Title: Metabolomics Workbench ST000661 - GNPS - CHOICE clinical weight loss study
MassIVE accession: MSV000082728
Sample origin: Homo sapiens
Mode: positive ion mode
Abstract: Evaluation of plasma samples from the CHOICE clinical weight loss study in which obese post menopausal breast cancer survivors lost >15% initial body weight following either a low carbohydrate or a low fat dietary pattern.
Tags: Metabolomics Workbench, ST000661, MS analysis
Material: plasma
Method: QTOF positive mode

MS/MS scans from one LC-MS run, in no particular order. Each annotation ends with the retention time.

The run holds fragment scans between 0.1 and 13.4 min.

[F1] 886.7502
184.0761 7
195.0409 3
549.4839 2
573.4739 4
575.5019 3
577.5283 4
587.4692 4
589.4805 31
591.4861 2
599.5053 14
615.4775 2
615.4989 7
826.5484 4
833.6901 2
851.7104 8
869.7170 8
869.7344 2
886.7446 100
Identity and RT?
The ion is C55H100NO7+. Class: Glycerolipids. (p = 0.98). Eluted at 9.04 min.

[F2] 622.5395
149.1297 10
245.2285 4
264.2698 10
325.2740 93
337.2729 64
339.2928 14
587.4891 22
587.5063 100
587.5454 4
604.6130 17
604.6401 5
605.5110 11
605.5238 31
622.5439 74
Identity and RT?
The ion is C38H72NO5+. Class: Glycerolipids. (p = 1.00). Eluted at 7.43 min.

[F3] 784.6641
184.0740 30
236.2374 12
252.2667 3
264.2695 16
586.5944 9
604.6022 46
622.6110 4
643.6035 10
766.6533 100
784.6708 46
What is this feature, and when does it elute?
Formula only (level 4): C46H89NO8, [M+H]+. Eluted at 7.94 min.

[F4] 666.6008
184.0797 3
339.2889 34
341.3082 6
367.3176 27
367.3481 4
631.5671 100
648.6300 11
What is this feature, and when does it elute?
Ion C41H80NO5+, likely [M+NH4]+ of C41H76O5; structure open. Class: Glycerolipids. (p = 0.99). Eluted at 8.52 min.

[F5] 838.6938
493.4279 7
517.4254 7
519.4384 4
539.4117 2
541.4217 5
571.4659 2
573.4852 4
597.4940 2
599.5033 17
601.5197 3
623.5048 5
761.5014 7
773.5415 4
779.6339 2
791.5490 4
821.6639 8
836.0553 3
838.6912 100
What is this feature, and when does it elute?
The ion is C53H92NO6+. Class: Glycerolipids. (p = 0.96). Eluted at 9.46 min.

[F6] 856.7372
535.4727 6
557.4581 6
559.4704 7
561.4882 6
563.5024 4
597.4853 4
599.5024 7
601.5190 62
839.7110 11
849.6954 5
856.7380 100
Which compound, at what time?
Best ion formula, uncertain: C54H98NO6+. Eluted at 9.95 min.

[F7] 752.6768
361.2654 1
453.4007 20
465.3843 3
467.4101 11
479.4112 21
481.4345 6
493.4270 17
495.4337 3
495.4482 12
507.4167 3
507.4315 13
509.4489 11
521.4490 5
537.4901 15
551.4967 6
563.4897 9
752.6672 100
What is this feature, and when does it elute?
Level 4: C46H90NO6+. Eluted at 9.68 min.

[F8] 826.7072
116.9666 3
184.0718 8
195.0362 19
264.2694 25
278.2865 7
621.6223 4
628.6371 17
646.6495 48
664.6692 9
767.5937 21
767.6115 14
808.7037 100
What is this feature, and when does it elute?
Ion C49H96NO8+, likely [M+H]+ of C49H95NO8; structure open. (p = 0.93). Eluted at 8.54 min.

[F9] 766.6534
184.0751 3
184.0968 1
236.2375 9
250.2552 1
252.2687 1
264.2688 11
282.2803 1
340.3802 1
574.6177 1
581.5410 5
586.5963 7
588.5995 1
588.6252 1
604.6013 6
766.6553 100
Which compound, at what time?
Ion C46H88NO7+, likely [M+H-H2O]+ of C46H89NO8; structure open. (p = 0.93). Eluted at 7.94 min.

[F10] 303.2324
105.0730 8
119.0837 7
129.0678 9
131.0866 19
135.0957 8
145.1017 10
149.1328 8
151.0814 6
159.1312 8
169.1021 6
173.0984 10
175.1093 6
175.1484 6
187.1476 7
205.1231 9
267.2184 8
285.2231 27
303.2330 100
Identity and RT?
The ion is C20H31O2+. (p = 1.00). Eluted at 9.22 min.

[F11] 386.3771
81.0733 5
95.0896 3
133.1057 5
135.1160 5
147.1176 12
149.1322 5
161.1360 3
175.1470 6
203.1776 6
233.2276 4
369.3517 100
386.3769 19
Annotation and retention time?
The ion is C27H48N+. Class: Steroids and steroid derivatives. (p = 1.00). Eluted at 10.52 min.

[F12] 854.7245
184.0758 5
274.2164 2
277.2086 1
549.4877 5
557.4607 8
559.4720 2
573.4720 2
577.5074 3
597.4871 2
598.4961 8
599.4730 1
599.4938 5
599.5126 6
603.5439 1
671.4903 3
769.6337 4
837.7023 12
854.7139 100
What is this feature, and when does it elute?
Formula only (level 4): ion C54H96NO6+; adduct uncertain. Eluted at 9.56 min.

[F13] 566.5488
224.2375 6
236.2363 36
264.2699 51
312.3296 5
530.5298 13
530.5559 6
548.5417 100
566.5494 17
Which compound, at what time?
Ion C36H72NO3+, likely [M+H]+ of C36H71NO3; structure open. Class: Sphingolipids. (p = 0.99). Eluted at 7.47 min.

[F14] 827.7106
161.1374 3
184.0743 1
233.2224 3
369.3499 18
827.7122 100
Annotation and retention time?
Best ion formula, uncertain: C51H96NaO6+. Eluted at 10.36 min.

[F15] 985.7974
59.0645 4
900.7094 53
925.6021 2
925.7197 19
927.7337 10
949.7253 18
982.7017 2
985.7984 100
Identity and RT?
The ion is C63H105N2O6+. Another ion of the same compound would help confirm this. (p = 0.96). Eluted at 9.96 min.

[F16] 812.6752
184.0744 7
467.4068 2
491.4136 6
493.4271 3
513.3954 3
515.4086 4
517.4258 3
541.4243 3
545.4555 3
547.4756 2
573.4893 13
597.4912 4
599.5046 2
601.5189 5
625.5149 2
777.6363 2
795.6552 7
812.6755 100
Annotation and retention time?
Formula only (level 4): ion C51H90NO6+; adduct uncertain. Eluted at 9.36 min.

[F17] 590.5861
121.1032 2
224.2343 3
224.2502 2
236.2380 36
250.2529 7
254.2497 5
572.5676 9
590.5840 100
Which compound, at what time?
Lipid Cer 39:1;O2 (C39H77NO3, [M+H-H2O]+); chains and positions are not fixed. (p = 0.96). Eluted at 8.31 min.
